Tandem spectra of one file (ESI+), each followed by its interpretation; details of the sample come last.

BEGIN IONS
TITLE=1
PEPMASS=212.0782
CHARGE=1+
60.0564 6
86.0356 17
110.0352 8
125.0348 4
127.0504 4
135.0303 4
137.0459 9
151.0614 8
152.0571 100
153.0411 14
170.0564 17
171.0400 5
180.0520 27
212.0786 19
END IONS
Ion C7H10N5O3+, likely [M+H]+ of C7H9N5O3; structure open. It comes off at 89 s.
Annotated peaks: 212.0786 = C7H10N5O3+ precursor; 180.0520 = C6H6N5O2+ (CH4O lost); 170.0564 = C6H8N3O3+ (CH2N2 lost); 153.0411 = C5H5N4O2+ (C2H5NO lost); 152.0571 = C5H6N5O+ (C2H4O2 lost); 151.0614 = C6H7N4O+ (CH3NO2 lost); 137.0459 = C5H5N4O+ (C2H5NO2 lost); 135.0303 = C5H3N4O+ (C2H7NO2 lost); 110.0352 = C4H4N3O+

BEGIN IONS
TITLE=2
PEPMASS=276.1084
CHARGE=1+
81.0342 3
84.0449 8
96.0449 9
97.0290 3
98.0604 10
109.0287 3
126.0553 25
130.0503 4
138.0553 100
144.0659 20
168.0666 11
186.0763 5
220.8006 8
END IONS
Ion formula C11H18NO7+; adduct and structure open. Likely class: Organooxygen compounds. It comes off at 90 s.
Annotated peaks: 186.0763 = C8H12NO4+ (C3H6O3 lost); 168.0666 = C8H10NO3+; 144.0659 = C6H10NO3+; 138.0553 = C7H8NO2+; 126.0553 = C6H8NO2+; 98.0604 = C5H8NO+; 96.0449 = C5H6NO+; 84.0449 = C4H6NO+

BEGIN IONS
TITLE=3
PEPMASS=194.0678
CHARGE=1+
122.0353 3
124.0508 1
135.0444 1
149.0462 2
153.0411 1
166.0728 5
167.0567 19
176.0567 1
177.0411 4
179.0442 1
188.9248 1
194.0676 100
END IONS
Ion C7H8N5O2+, likely [M+H]+ of C7H7N5O2; structure open. Likely class: Pteridines and derivatives. It comes off at 91 s.
Annotated peaks: 194.0676 = C7H8N5O2+ precursor; 177.0411 = C7H5N4O2+ (NH3 lost); 167.0567 = C6H7N4O2+ (HCN lost); 166.0728 = C6H8N5O+ (CO lost); 149.0462 = C6H5N4O+ (CH3NO lost); 122.0353 = C5H4N3O+ (C2H4N2O lost)
Possible structures for C7H7N5O2 [M+H]+ (probability): 6-(hydroxymethyl)-2-imino-1H-pteridin-4-ol, N=c1nc(O)c2nc(CO)cnc2[nH]1 0.43; 2-amino-3-methyl-5H-pteridine-4,6-dione, Cn1c(N)nc2ncc(=O)[nH]c2c1=O 0.08; 2-amino-7-methyl-3,5-dihydropteridine-4,6-dione, Cc1nc2[nH]c(=N)nc(O)c2[nH]c1=O 0.05; 2-amino-3-methyl-8H-pteridine-4,7-dione, Cn1c(N)nc2[nH]c(=O)cnc2c1=O 0.03; none of these 0.41

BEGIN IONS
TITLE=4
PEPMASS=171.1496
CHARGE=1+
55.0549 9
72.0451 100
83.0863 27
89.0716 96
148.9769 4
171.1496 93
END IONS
Ion C9H19N2O+, likely [M+H]+ of C9H18N2O; structure open. It comes off at 91 s.
Annotated peaks: 171.1496 = C9H19N2O+ precursor; 89.0716 = C3H9N2O+ (C6H10 lost); 83.0863 = C6H11+ (C3H8N2O lost); 72.0451 = C3H6NO+ (C6H13N lost); 55.0549 = C4H7+
Possible structures for C9H18N2O [M+H]+ (probability): 3-Cyclohexyl-1,1-dimethylurea, CN(C)C(=O)NC1CCCCC1 0.28; none of these 0.72

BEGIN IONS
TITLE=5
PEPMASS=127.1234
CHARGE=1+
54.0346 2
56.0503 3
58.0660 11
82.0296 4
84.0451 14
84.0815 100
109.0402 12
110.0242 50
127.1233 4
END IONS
Ion formula C7H15N2+; adduct and structure open. It comes off at 93 s.
Annotated peaks: 127.1233 = C7H15N2+ precursor; 84.0815 = C5H10N+ (C2H5N lost); 58.0660 = C3H8N+ (C4H7N lost)

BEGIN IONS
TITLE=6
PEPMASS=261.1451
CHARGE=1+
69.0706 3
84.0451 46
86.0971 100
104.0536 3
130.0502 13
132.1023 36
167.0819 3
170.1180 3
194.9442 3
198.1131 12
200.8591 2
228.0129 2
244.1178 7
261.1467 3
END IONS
gamma-Glutamylleucine, C11H20N2O5, [M+H]+, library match (level 2). SMILES CC(C)CC(NC(=O)CCC(N)C(=O)O)C(=O)O No standard was run, so an isomer is possible. (Organic acids and derivatives > Carboxylic acids and derivatives). It comes off at 94 s.
Annotated peaks: 261.1467 = C11H21N2O5+ precursor; 198.1131 = C10H16NO3+ (CH5NO2 lost); 170.1180 = C9H16NO2+ (C2H5NO3 lost); 132.1023 = C6H14NO2+; 130.0502 = C5H8NO3+; 86.0971 = C5H12N+; 84.0451 = C4H6NO+

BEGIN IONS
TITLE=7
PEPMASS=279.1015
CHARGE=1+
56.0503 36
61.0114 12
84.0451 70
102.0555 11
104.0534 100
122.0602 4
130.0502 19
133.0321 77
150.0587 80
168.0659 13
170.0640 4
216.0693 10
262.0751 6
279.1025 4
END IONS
[M+H]+, C10H18N2O5S, CSCCC(NC(=O)CCC(N)C(=O)O)C(=O)O, gamma-Glutamylmethionine [level 2]. It comes off at 94 s.
Annotated peaks: 279.1025 = C10H19N2O5S+ precursor; 262.0751 = C10H16NO5S+ (NH3 lost); 216.0693 = C9H14NO3S+ (CH5NO2 lost); 170.0640 = C8H12NOS+; 168.0659 = C8H10NO3+; 150.0587 = C5H12NO2S+ (*NC(CCSC)C(=O)O); 133.0321 = C5H9O2S+ (*C(CCSC)C(=O)O); 130.0502 = C5H8NO3+ (*C(=O)CCC(N)C(=O)O); 122.0602 = C7H8NO+; 104.0534 = C4H10NS+; 102.0555 = C4H8NO2+ (*CCC(N)C(=O)O); 84.0451 = C4H6NO+; 61.0114 = C2H5S+; 56.0503 = C3H6N+

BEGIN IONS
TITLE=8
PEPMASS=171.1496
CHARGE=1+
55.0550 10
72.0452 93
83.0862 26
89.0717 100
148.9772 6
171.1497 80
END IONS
Ion C9H19N2O+, likely [M+H]+ of C9H18N2O; structure open. It comes off at 97 s.
Annotated peaks: 171.1497 = C9H19N2O+ precursor; 89.0717 = C3H9N2O+ (C6H10 lost); 83.0862 = C6H11+ (C3H8N2O lost); 72.0452 = C3H6NO+ (C6H13N lost); 55.0550 = C4H7+
Possible structures for C9H18N2O [M+H]+ (probability): 3-Cyclohexyl-1,1-dimethylurea, CN(C)C(=O)NC1CCCCC1 0.28; none of these 0.72

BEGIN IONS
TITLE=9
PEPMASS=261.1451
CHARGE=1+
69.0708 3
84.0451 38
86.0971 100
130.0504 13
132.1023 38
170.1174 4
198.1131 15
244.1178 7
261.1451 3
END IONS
gamma-Glutamylleucine, C11H20N2O5, [M+H]+, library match (level 2). SMILES O=C(O)C(CC(C)C)NC(=O)CCC(N)C(=O)O Regioisomers cannot be ruled out by MS2. Belongs to Organic acids and derivatives > Carboxylic acids and derivatives. It comes off at 99 s.
Annotated peaks: 261.1451 = C11H21N2O5+ precursor; 198.1131 = C10H16NO3+ (CH5NO2 lost); 170.1174 = C9H16NO2+ (C2H5NO3 lost); 132.1023 = C6H14NO2+; 130.0504 = C5H8NO3+; 86.0971 = C5H12N+; 84.0451 = C4H6NO+

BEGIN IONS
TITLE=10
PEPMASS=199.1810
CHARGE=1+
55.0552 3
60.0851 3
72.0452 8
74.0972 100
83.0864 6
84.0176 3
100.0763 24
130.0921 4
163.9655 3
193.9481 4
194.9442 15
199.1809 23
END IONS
Ion C11H23N2O+, likely [M+H]+ of C11H22N2O; structure open. It comes off at 100 s.
Annotated peaks: 199.1809 = C11H23N2O+ precursor; 100.0763 = C5H10NO+ (C6H13N lost); 83.0864 = C6H11+; 74.0972 = C4H12N+; 72.0452 = C3H6NO+
Possible structures for C11H22N2O [M+H]+ (probability): 3-cyclohexyl-1,1-diethylurea, CCN(CC)C(=O)NC1CCCCC1 0.20; none of these 0.80

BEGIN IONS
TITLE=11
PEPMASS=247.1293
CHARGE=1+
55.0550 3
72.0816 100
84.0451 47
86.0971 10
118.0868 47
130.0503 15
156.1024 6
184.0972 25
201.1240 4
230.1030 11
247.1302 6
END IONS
Ion formula C10H19N2O5+; adduct and structure open. Likely class: Carboxylic acids and derivatives. It comes off at 103 s.
Annotated peaks: 247.1302 = C10H19N2O5+ precursor; 230.1030 = C10H16NO5+ (NH3 lost); 201.1240 = C9H17N2O3+ (CH2O2 lost); 184.0972 = C9H14NO3+ (CH5NO2 lost); 156.1024 = C8H14NO2+ (C2H5NO3 lost); 130.0503 = C5H8NO3+; 118.0868 = C5H12NO2+; 86.0971 = C5H12N+; 84.0451 = C4H6NO+; 72.0816 = C4H10N+

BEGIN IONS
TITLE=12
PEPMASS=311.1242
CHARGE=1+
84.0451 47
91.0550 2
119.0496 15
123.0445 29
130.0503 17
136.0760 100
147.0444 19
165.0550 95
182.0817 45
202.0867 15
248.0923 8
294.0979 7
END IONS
[M+H]+, C14H18N2O6, NC(CCC(=O)NC(Cc1ccc(O)cc1)C(=O)O)C(=O)O, Glutamyltyrosine [level 2]. (Organic acids and derivatives / Carboxylic acids and derivatives). It comes off at 104 s.
Annotated peaks: 294.0979 = C14H16NO6+ (NH3 lost); 248.0923 = C13H14NO4+ (CH5NO2 lost); 202.0867 = C12H12NO2+; 182.0817 = C9H12NO3+ (*NC(Cc1ccc(O)cc1)C(=O)O); 165.0550 = C9H9O3+ (*C(Cc1ccc(O)cc1)C(=O)O); 147.0444 = C9H7O2+; 136.0760 = C8H10NO+ tyrosine immonium; 130.0503 = C5H8NO3+ (*C(=O)CCC(N)C(=O)O); 123.0445 = C7H7O2+; 119.0496 = C8H7O+; 91.0550 = C7H7+ benzyl/tropylium; 84.0451 = C4H6NO+

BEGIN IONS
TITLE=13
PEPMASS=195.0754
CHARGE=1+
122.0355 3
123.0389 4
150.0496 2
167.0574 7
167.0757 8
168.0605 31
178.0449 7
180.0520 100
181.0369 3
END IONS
Unassigned. It comes off at 107 s.

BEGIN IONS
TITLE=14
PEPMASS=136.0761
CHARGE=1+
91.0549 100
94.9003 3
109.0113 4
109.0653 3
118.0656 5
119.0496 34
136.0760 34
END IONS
Ion formula C8H10NO+; adduct and structure open. It comes off at 108 s.
Annotated peaks: 136.0760 = C8H10NO+ precursor; 119.0496 = C8H7O+ (NH3 lost); 118.0656 = C8H8N+ (H2O lost); 91.0549 = C7H7+ (CH3NO lost)

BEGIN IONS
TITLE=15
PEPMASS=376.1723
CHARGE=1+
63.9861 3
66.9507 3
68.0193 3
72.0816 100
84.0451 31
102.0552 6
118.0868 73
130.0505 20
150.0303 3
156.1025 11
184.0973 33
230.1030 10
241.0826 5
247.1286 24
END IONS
Ion C15H26N3O8+, likely [M+H]+ of C15H25N3O8; structure open. It comes off at 108 s.
Annotated peaks: 241.0826 = C10H13N2O5+; 230.1030 = C10H16NO5+; 184.0973 = C9H14NO3+; 156.1025 = C8H14NO2+; 130.0505 = C5H8NO3+; 118.0868 = C5H12NO2+; 102.0552 = C4H8NO2+; 84.0451 = C4H6NO+; 72.0816 = C4H10N+
Possible structures for C15H25N3O8 [M+H]+ (probability): CC(C)C(NC(=O)CCC(NC(=O)CCC(N)C(=O)O)C(=O)O)C(=O)O (in silico) 0.19; none of these 0.81

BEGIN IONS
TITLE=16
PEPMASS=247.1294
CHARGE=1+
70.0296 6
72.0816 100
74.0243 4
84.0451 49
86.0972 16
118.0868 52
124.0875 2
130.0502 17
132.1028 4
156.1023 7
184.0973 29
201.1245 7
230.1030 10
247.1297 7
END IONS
Ion formula C10H19N2O5+; adduct and structure open. Likely class: Carboxylic acids and derivatives. It comes off at 109 s.
Annotated peaks: 247.1297 = C10H19N2O5+ precursor; 230.1030 = C10H16NO5+ (NH3 lost); 201.1245 = C9H17N2O3+ (CH2O2 lost); 184.0973 = C9H14NO3+ (CH5NO2 lost); 156.1023 = C8H14NO2+ (C2H5NO3 lost); 132.1028 = C6H14NO2+; 130.0502 = C5H8NO3+; 118.0868 = C5H12NO2+; 86.0972 = C5H12N+; 84.0451 = C4H6NO+; 72.0816 = C4H10N+; 70.0296 = C3H4NO+

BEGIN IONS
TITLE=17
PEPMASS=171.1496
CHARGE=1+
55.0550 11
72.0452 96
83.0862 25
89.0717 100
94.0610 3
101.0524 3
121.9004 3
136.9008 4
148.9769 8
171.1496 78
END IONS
Ion C9H19N2O+, likely [M+H]+ of C9H18N2O; structure open. It comes off at 109 s.
Annotated peaks: 171.1496 = C9H19N2O+ precursor; 89.0717 = C3H9N2O+ (C6H10 lost); 83.0862 = C6H11+ (C3H8N2O lost); 72.0452 = C3H6NO+ (C6H13N lost); 55.0550 = C4H7+
Possible structures for C9H18N2O [M+H]+ (probability): 3-Cyclohexyl-1,1-dimethylurea, CN(C)C(=O)NC1CCCCC1 0.28; none of these 0.72

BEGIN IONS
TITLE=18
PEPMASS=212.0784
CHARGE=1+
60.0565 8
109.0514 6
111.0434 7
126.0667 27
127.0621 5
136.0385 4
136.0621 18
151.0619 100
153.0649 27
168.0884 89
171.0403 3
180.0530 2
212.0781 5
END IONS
Ion C7H10N5O3+, likely [M+H]+ of C7H9N5O3; structure open. It comes off at 109 s.
Annotated peaks: 212.0781 = C7H10N5O3+ precursor; 168.0884 = C6H10N5O+ (CO2 lost); 151.0619 = C6H7N4O+ (CH3NO2 lost); 136.0621 = C5H6N5+ (C2H4O3 lost); 127.0621 = C4H7N4O+ (C3H3NO2 lost); 126.0667 = C5H8N3O+ (C2H2N2O2 lost); 109.0514 = C4H5N4+

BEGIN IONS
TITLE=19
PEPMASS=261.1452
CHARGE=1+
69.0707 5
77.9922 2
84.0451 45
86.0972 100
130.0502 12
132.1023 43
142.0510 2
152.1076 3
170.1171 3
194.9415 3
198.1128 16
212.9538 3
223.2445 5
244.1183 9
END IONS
[M+H]+, C11H20N2O5, NC(CCC(=O)NC(CC(C)C)C(=O)O)C(=O)O, gamma-Glutamylleucine [level 2] Regioisomers cannot be ruled out by MS2. It comes off at 111 s.
Annotated peaks: 244.1183 = C11H18NO5+ (NH3 lost); 198.1128 = C10H16NO3+ (CH5NO2 lost); 152.1076 = C9H14NO+; 142.0510 = C6H8NO3+; 132.1023 = C6H14NO2+; 130.0502 = C5H8NO3+; 86.0972 = C5H12N+; 84.0451 = C4H6NO+

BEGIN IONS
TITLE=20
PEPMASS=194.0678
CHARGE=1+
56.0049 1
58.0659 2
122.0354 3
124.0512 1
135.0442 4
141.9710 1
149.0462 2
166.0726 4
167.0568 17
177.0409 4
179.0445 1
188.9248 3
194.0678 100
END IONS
Ion C7H8N5O2+, likely [M+H]+ of C7H7N5O2; structure open. Likely class: Pteridines and derivatives. It comes off at 112 s.
Annotated peaks: 194.0678 = C7H8N5O2+ precursor; 177.0409 = C7H5N4O2+ (NH3 lost); 167.0568 = C6H7N4O2+ (HCN lost); 166.0726 = C6H8N5O+ (CO lost); 149.0462 = C6H5N4O+ (CH3NO lost); 135.0442 = C6H5N3O+•; 124.0512 = C5H6N3O+ (C2H2N2O lost); 122.0354 = C5H4N3O+ (C2H4N2O lost)
Possible structures for C7H7N5O2 [M+H]+ (probability): 6-(hydroxymethyl)-2-imino-1H-pteridin-4-ol, N=c1nc(O)c2nc(CO)cnc2[nH]1 0.43; 2-amino-3-methyl-5H-pteridine-4,6-dione, Cn1c(N)nc2ncc(=O)[nH]c2c1=O 0.08; 2-amino-7-methyl-3,5-dihydropteridine-4,6-dione, Cc1nc2[nH]c(=N)nc(O)c2[nH]c1=O 0.05; 2-amino-3-methyl-8H-pteridine-4,7-dione, Cn1c(N)nc2[nH]c(=O)cnc2c1=O 0.03; none of these 0.41

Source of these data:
Organism or sample type: Synechococcus elongatus
Mass spectrometer: Q Exactive HF
Genotype: cutA knockout
Extract: 80% methanol
Treatment: CutA protein flow injection
Dataset: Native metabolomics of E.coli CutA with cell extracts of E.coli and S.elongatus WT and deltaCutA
Tags: CutA, native metabolomics
Repository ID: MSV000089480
